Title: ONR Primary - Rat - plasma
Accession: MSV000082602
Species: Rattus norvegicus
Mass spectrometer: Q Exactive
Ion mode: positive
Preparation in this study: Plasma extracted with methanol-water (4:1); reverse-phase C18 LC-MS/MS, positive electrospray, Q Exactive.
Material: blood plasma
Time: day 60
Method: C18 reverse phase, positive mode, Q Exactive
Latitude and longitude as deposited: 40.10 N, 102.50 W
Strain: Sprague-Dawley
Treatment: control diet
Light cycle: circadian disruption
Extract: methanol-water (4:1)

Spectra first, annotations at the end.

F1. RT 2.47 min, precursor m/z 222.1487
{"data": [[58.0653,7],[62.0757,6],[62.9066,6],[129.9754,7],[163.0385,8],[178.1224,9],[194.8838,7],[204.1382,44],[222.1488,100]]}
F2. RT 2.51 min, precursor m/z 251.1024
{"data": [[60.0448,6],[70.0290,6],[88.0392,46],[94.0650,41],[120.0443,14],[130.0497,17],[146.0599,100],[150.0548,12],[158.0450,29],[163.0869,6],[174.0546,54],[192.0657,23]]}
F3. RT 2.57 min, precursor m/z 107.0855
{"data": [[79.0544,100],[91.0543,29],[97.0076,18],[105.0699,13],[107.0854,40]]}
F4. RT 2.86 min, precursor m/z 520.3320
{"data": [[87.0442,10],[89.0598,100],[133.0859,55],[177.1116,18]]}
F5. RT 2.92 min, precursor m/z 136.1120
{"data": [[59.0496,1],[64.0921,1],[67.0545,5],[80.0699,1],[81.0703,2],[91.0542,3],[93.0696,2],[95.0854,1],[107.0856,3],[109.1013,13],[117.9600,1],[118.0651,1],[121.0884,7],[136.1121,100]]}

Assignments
F1 (222.1487): The ion is C13H20NO2+.
Peak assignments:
58.0653 = C3H8N+
178.1224 = C11H16NO+
204.1382 = C13H18NO+
222.1488 = precursor
F2 (251.1024): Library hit: CC(=O)NC(CC(=O)c1ccccc1N)C(=O)O; C12H14N2O4; [M+H]+.
Peak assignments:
60.0448 = C2H6NO+
70.0290 = C3H4NO+
88.0392 = C3H6NO2+
94.0650 = C6H8N+ (*c1ccccc1N)
120.0443 = C7H6NO+ (*C(=O)c1ccccc1N)
130.0497 = C5H8NO3+ (*CC(NC(C)=O)C(=O)O)
146.0599 = C9H8NO+
150.0548 = C8H8NO2+
158.0450 = C6H8NO4+ (*C(=O)CC(NC(C)=O)C(=O)O)
163.0869 = C9H11N2O+
174.0546 = C10H8NO2+
192.0657 = C10H10NO3+ (*C(CC(=O)c1ccccc1N)C(=O)O)
F3 (107.0855): The ion is C8H11+.
Peak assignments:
79.0544 = C6H7+
91.0543 = C7H7+
107.0854 = precursor
Structure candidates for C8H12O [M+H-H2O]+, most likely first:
0.07 2,5-dimethylcyclohexa-2,4-dien-1-ol, CC1=CC=C(C)C(O)C1
0.06 1,5-dimethylcyclohexa-2,4-dien-1-ol, CC1=CC=CC(C)(O)C1
0.05 1,4-dimethylcyclohexa-2,4-dien-1-ol, CC1=CCC(C)(O)C=C1
0.82 not listed
F4 (520.3320): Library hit: undecaethylene glycol; C22H46O12; [M+NH4]+; OCCOCCOCCOCCOCCOCCOCCOCCOCCOCCOCCO.
Peak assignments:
87.0442 = C4H7O2+
89.0598 = C4H9O2+ (*CCOCCO)
133.0859 = C6H13O3+ (*CCOCCOCCO)
177.1116 = C8H17O4+ (*CCOCCOCCOCCO)
F5 (136.1120): The ion is C9H14N+.
Peak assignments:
67.0545 = C5H7+
81.0703 = C6H9+
91.0542 = C7H7+
93.0696 = C7H9+
95.0854 = C7H11+
107.0856 = C8H11+
109.1013 = C8H13+
121.0884 = C8H11N+•
136.1121 = precursor
